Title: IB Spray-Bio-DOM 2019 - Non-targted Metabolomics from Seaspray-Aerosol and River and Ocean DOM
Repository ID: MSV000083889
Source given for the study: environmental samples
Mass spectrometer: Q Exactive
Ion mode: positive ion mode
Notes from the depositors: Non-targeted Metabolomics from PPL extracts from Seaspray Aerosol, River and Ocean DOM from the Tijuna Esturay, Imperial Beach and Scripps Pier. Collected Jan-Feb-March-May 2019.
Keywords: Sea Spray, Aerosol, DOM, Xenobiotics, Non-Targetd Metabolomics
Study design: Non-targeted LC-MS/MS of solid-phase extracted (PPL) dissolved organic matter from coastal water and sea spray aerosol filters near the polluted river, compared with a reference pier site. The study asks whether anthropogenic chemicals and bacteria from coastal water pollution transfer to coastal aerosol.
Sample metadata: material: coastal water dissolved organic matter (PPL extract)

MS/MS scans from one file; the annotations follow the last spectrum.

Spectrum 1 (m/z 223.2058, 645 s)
Tall, 30-100%: 223.206 [C15H27O+ (precursor)]
Medium, 10-30%: 151.148 [C11H19+] 109.101 [C8H13+] 107.086 [C8H11+] 95.086 [C7H11+] 93.070 [C7H9+] 81.070 [C6H9+]
Short, 0-10%: 205.195 [C15H25+] 181.159 [C12H21O+] 167.143 [C11H19O+] 165.164 [C12H21+] 163.148 [C12H19+] 153.127 [C10H17O+] 149.133 [C11H17+] 139.148 [C10H19+] 139.112 [C9H15O+] 135.117 [C10H15+] 125.096 [C8H13O+] 123.117 [C9H15+] 121.101 [C9H13+] 111.080 [C7H11O+] 99.081 [C6H11O+] 97.101 [C7H13+] 97.065 [C6H9O+] 85.101 [C6H13+] 83.086 [C6H11+] 83.049 [C5H7O+] 79.054 [C6H7+]
Spectrum 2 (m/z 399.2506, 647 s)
Tall, 30-100%: 299.162 [C12H28O6P+] 199.073 [C6H16O5P+] 101.096 [C6H13O+]
Medium, 10-30%: 143.011 [C2H8O5P+] 98.984 [H4O4P+] 83.086 [C6H11+]
Short, 0-10%: 381.242 367.227 356.208 296.295 243.099 [C8H20O6P+] 211.149 159.117 149.097 145.101 142.123 135.117 133.101 125.000 [C2H6O4P+] 123.117 121.101 119.086 109.101 109.065 105.070 95.086 95.049 81.070
Spectrum 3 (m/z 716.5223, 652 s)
Tall, 30-100%: 575.504 [C37H67O4+]
Medium, 10-30%: 95.086 [C7H11+] 83.086 [C6H11+] 81.070 [C6H9+]
Short, 0-10%: 339.290 311.259 308.295 280.264 [C18H34NO+] 265.253 247.242 237.221 219.211 163.148 151.148 149.133 137.133 135.117 [C10H15+] 123.117 [C9H15+] 121.101 [C9H13+] 113.096 111.117 109.101 [C8H13+] 107.086 [C8H11+] 97.101 [C7H13+] 93.070 [C7H9+] 85.101 79.054
Spectrum 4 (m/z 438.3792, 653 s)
Tall, 30-100%: 421.353 [C23H49O6+] 239.149 [C10H23O6+] 133.086 89.060 85.101 [C6H13+]
Medium, 10-30%: 177.113
Short, 0-10%: 315.289 271.263 227.201 221.138 195.123 [C8H19O5+] 175.131 174.128 151.097 [C6H15O4+] 149.024 130.086 127.148 117.091 113.133 111.117 109.101 107.070 103.039 [C4H7O3+] 99.117 97.101 95.086 87.044 83.086
Spectrum 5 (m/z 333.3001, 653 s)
Tall, 30-100%: 151.097 [C6H15O4+] 89.060 85.101 [C6H13+]
Medium, 10-30%: 133.086 91.054 [C7H7+]
Short, 0-10%: 315.233 301.215 297.334 277.163 273.222 241.273 240.269 185.210 157.178 156.175 147.117 137.116 136.112 121.101 119.086 109.101 107.070 [C4H11O3+] 105.070 99.117 [C7H15+] 95.086 92.058 83.086 81.070 [C6H9+]
Spectrum 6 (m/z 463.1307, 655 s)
Tall, 30-100%: 299.062 [C16H9F2N2O2+] 225.043 223.064
Medium, 10-30%: 355.070 285.010 227.022 167.056 91.057 [C4H11S+]
Short, 0-10%: 373.081 371.102 359.029 [C17H9F2N2O3S+] 322.078 303.021 297.083 283.031 281.051 268.979 266.999 207.031 190.072 169.035 149.045 114.073
Spectrum 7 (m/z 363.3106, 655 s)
Tall, 30-100%: 133.086 89.060
Medium, 10-30%: 195.123 [C8H19O5+] 85.101 [C6H13+]
Short, 0-10%: 363.311 [C20H43O5+ (precursor)] 257.248 251.047 177.112 151.097 [C6H15O4+] 130.086 113.132 111.117 107.070 [C4H11O3+] 99.117 97.101 87.044 83.086
Spectrum 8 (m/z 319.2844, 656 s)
Tall, 30-100%: 89.060
Medium, 10-30%: 151.097 [C6H15O4+] 133.086 85.101 [C6H13+]
Short, 0-10%: 319.285 [C18H39O4+ (precursor)] 130.086 111.117 [C8H15+] 107.070 [C4H11O3+] 99.117 [C7H15+] 97.101 [C7H13+]
Spectrum 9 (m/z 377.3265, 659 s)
Tall, 30-100%: 195.123 [C8H19O5+] 133.086 89.060
Medium, 10-30%: 151.097 [C6H15O4+] 85.101 [C6H13+]
Short, 0-10%: 377.324 [C21H45O5+ (precursor)] 177.112 149.023 147.117 145.101 135.117 135.080 130.086 123.117 123.081 121.101 119.086 113.133 111.117 109.102 107.086 107.070 [C4H11O3+] 99.117 97.101 95.086 87.044 83.086 81.070
Spectrum 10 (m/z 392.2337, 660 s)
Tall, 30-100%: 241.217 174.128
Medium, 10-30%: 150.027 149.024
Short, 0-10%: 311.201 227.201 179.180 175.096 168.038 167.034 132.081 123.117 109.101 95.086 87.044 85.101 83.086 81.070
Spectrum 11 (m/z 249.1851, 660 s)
Tall, 30-100%: 249.185 [C16H25O2+ (precursor)] 193.123 [C12H17O2+]
Medium, 10-30%: 109.101 [C8H13+] 83.086 [C6H11+]
Short, 0-10%: 233.154 179.106 177.091 175.112 165.127 [C11H17O+] 153.091 151.112 147.117 137.096 137.060 [C8H9O2+] 133.101 125.096 [C8H13O+] 123.117 123.081 [C8H11O+] 121.101 119.086 109.065 [C7H9O+] 107.086 105.070 97.065 [C6H9O+] 95.086 95.049 93.070 81.070
Spectrum 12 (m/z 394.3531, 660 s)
Tall, 30-100%: 377.326 [C21H45O5+] 195.123 [C8H19O5+] 133.086 89.060
Medium, 10-30%: 177.112 85.101 [C6H13+]
Short, 0-10%: 183.211 174.128 151.097 [C6H15O4+] 130.086 127.148 117.055 113.132 111.117 107.070 [C4H11O3+] 99.117 97.101 87.044
Spectrum 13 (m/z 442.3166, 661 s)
Tall, 30-100%: 117.055 [C5H9O3+]
Medium, 10-30%: 299.149 [C15H23O6+] 165.091 [C10H13O2+] 121.065 [C8H9O+]
Short, 0-10%: 442.320 [C24H44NO6+ (precursor)] 317.160 291.232 [C19H31O2+] 247.206 221.118 209.118 179.107 161.096 161.081 153.091 149.096 147.080 135.081 [C9H11O+] 133.065 123.117 119.086 109.101 109.065 107.086 95.086 93.070 87.044 [C4H7O2+] 85.101 [C6H13+]
Spectrum 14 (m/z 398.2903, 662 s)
Tall, 30-100%: 255.123 [C13H19O5+] 117.055 [C5H9O3+]
Medium, 10-30%: 177.091 [C11H13O2+] 149.096 [C10H13O+] 85.101 [C6H13+]
Short, 0-10%: 247.206 165.091 161.081 149.060 135.080 133.065 [C9H9O+] 121.101 121.065 [C8H9O+] 105.070 93.070 87.044
Spectrum 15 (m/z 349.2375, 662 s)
Tall, 30-100%: 317.212 [C20H29O3+] 261.185 [C17H25O2+] 222.198 151.112 [C10H15O+] 138.104
Medium, 10-30%: 349.240 [C21H33O4+ (precursor)] 231.159 [C12H23O4+] 207.175 [C14H23O+] 191.107 [C12H15O2+] 163.112 [C11H15O+] 163.076 [C10H11O2+] 153.128 [C10H17O+] 135.117 [C10H15+] 125.096 [C8H13O+] 123.081 [C8H11O+] 109.101 [C8H13+] 107.086 [C8H11+]
Short, 0-10%: 289.217 [C19H29O2+] 175.112 [C12H15O+] 149.097 [C10H13O+] 145.101 [C11H13+] 135.081 [C9H11O+] 109.065 [C7H9O+] 97.101 [C7H13+] 95.086 [C7H11+] 93.070 [C7H9+] 83.086 [C6H11+] 81.070 [C6H9+]
Spectrum 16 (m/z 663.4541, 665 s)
Tall, 30-100%: 607.392 [C38H56O4P+] 551.329 [C34H48O4P+] 495.267 [C30H40O4P+] 439.204 [C26H32O4P+] 383.141 [C22H24O4P+]
Medium, 10-30%: 327.078
Short, 0-10%: 663.453 [C42H64O4P+ (precursor)] 543.388 522.525 310.282 309.280 307.111 251.048 147.117 135.117 109.101 95.086 95.049 85.076
Spectrum 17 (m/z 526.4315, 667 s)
Tall, 30-100%: 133.086 89.060
Medium, 10-30%: 509.404 [C27H57O8+] 327.202 [C14H31O8+] 177.112 85.101 [C6H13+]
Short, 0-10%: 526.433 [C27H60NO8+ (precursor)] 315.291 283.177 271.263 [C17H35O2+] 239.149 227.239 224.978 221.139 145.102 130.087 117.091 [C6H13O2+] 111.117 [C8H15+] 109.102 107.086 107.071 99.117 97.101 [C7H13+] 97.065 95.086 87.044 [C4H7O2+] 83.086 81.070 [C6H9+]
Spectrum 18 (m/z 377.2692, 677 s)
Tall, 30-100%: 345.243 [C22H33O3+] 261.185 [C17H25O2+] 231.159 [C12H23O4+] 191.107 [C12H15O2+] 135.117 [C10H15+]
Medium, 10-30%: 377.270 [C23H37O4+ (precursor)] 203.143 [C14H19O+] 163.112 [C11H15O+] 153.128 [C10H17O+] 107.086 [C8H11+] 95.086 [C7H11+] 93.070 [C7H9+] 85.065 [C5H9O+] 81.070 [C6H9+]
Short, 0-10%: 317.248 [C21H33O2+] 177.128 [C12H17O+] 165.127 [C11H17O+] 156.138 145.101 [C11H13+] 133.101 [C10H13+] 121.101 [C9H13+] 119.086 [C9H11+] 111.081 [C7H11O+] 109.101 [C8H13+] 109.065 [C7H9O+] 97.065 [C6H9O+] 83.086 [C6H11+] 79.054 [C6H7+]
Spectrum 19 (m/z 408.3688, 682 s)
Tall, 30-100%: 391.342 [C22H47O5+] 195.123 [C8H19O5+] 133.086 89.060
Medium, 10-30%: 177.112 85.101 [C6H13+]
Short, 0-10%: 347.317 285.279 151.097 [C6H15O4+] 130.086 111.117 107.070 [C4H11O3+] 99.117 97.101 87.044 83.086
Spectrum 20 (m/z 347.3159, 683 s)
Tall, 30-100%: 151.097 [C6H15O4+] 89.060
Medium, 10-30%: 133.086 85.101 [C6H13+]
Short, 0-10%: 347.319 [C20H43O4+ (precursor)] 130.086 121.101 111.117 107.070 [C4H11O3+] 99.117 97.101 95.086 83.086 81.070
Spectrum 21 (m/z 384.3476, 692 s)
Tall, 30-100%: 338.342 [C22H44NO+] 321.316 [C22H41O+]
Medium, 10-30%: 303.305 [C22H39+] 149.133 [C11H17+] 135.117 [C10H15+] 121.101 [C9H13+] 114.091 [C6H12NO+] 111.117 [C8H15+] 109.101 [C8H13+] 97.101 [C7H13+] 95.086 [C7H11+] 83.086 [C6H11+] 81.070 [C6H9+]
Short, 0-10%: 163.148 [C12H19+] 156.138 142.123 139.112 [C9H15O+] 128.107 [C7H14NO+] 125.133 [C9H17+] 125.096 [C8H13O+] 123.117 [C9H15+] 111.081 [C7H11O+] 107.086 [C8H11+] 100.076 [C5H10NO+] 97.065 [C6H9O+] 93.070 [C7H9+] 86.060 85.101 [C6H13+]
Spectrum 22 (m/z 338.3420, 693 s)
Tall, 30-100%: 338.342 [C22H44NO+ (precursor)] 321.316 [C22H41O+] 97.101 [C7H13+] 95.086 [C7H11+] 83.086 [C6H11+]
Medium, 10-30%: 303.305 [C22H39+] 163.148 [C12H19+] 149.133 [C11H17+] 135.117 [C10H15+] 128.107 [C7H14NO+] 123.117 [C9H15+] 121.101 [C9H13+] 114.091 [C6H12NO+] 111.117 [C8H15+] 111.081 [C7H11O+] 109.101 [C8H13+] 107.086 [C8H11+] 100.076 [C5H10NO+] 97.065 [C6H9O+] 85.101 [C6H13+] 81.070 [C6H9+]
Short, 0-10%: 177.164 [C13H21+] 139.112 [C9H15O+] 125.132 [C9H17+] 125.096 [C8H13O+] 93.070 [C7H9+] 86.060 [C4H8NO+] 79.054 [C6H7+]

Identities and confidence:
1 (223.2058): Ion C15H27O+, likely [M+H]+ of C15H26O; structure open. Estimated probability 0.71.
2 (399.2506): Tentative: Tri(butoxyethyl)phosphate (C18H39O7P, [M+H]+), CCCCOCCOP(=O)(OCCOCCCC)OCCOCCCC, or a close isomer.
3 (716.5223): Fragments are those of a phosphatidylethanolamine. Mass fits PE 34:2, C39H74NO8P, as [M+H]+. Sum composition; the individual chains are not resolved.
4 (438.3792): Ion C23H52NO6+, likely [M+NH4]+ of C23H48O6; structure open.
Candidates for C23H48O6 [M+NH4]+, with the chance of each: 2-[2-[2-[2-(2-tridecoxyethoxy)ethoxy]ethoxy]ethoxy]ethanol, CCCCCCCCCCCCCOCCOCCOCCOCCOCCO: 30%; other: 70%
5 (333.3001): Composition C19H41O4+; not identified further. Estimated probability 1.00.
6 (463.1307): Composition C23H22F3N2O3S+; not identified further. Estimated probability 0.92.
7 (363.3106): Composition C20H43O5+; not identified further. Estimated probability 1.00.
8 (319.2844): Triethylene Glycol Monododecyl Ether, C18H38O4, [M+H]+, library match (level 2). SMILES CCCCCCCCCCCCOCCOCCOCCO Chain, branch and double-bond positions are not determined.
9 (377.3265): Composition C21H45O5+; not identified further. Class: Organooxygen compounds.
10 (392.2337): No annotation.
11 (249.1851): Composition C16H25O2+; not identified further.
12 (394.3531): Ion C21H48NO5+, likely [M+NH4]+ of C21H44O5; structure open. Class: Organooxygen compounds.
Candidates for C21H44O5 [M+NH4]+, with the chance of each: 2-[2-[2-(2-tridecoxyethoxy)ethoxy]ethoxy]ethanol, CCCCCCCCCCCCCOCCOCCOCCOCCO: 13%; 2-[2-[2-(2-tridecan-7-yloxyethoxy)ethoxy]ethoxy]ethanol, CCCCCCC(CCCCCC)OCCOCCOCCOCCO: 6%; CCCCCCCCCCCC(C)OCCOCCOCCOCCO (in silico): 4%; other: 77%
13 (442.3166): Ion C24H44NO6+, likely [M+NH4]+ of C24H40O6; structure open. Class: Phenol ethers.
Candidates for C24H40O6 [M+NH4]+, with the chance of each: CCCCCCCCCc1ccc(OCCOCCOCCOCC(=O)OC)cc1: 43%; CCCCCCC(C)(C)c1ccc(OCCOCCOCCOCC(=O)OC)cc1 (in silico): 4%; other: 53%
14 (398.2903): Composition C22H40NO5+; not identified further. Class: Phenol ethers. Estimated probability 1.00.
15 (349.2375): Composition C21H33O4+; not identified further. Estimated probability 1.00.
16 (663.4541): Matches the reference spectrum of Tris(2,4-di-tert-butylphenyl)phosphate. Formula C42H63O4P, ion [M+H]+, structure CC(C)(C)c1ccc(OP(=O)(Oc2ccc(C(C)(C)C)cc2C(C)(C)C)Oc2ccc(C(C)(C)C)cc2C(C)(C)C)c(C(C)(C)C)c1.
17 (526.4315): Ion C27H60NO8+, likely [M+NH4]+ of C27H56O8; structure open. Class: Organooxygen compounds. Estimated probability 0.94.
Candidates for C27H56O8 [M+NH4]+, with the chance of each: CCCCCCCCCCCCCOCCOCCOCCOCCOCCOCCOCCO: 19%; CCCCCCCCCCCC(C)OCCOCCOCCOCCOCCOCCOCCO (in silico): 10%; other: 71%
18 (377.2692): Composition C23H37O4+; not identified further.
19 (408.3688): Ion C22H50NO5+, likely [M+NH4]+ of C22H46O5; structure open.
Candidates for C22H46O5 [M+NH4]+, with the chance of each: 2-[2-[2-(2-tetradecoxyethoxy)ethoxy]ethoxy]ethanol, CCCCCCCCCCCCCCOCCOCCOCCOCCO: 56%; other: 44%
20 (347.3159): Composition C20H43O4+; not identified further.
21 (384.3476): Ion C23H46NO3+, likely [M+H]+ of C23H45NO3; structure open.
Candidates for C23H45NO3 [M+H]+, with the chance of each: 23-amino-23-oxotricosanoic acid, NC(=O)CCCCCCCCCCCCCCCCCCCCCC(=O)O: 14%; other: 86%
22 (338.3420): Composition C22H44NO+; not identified further.
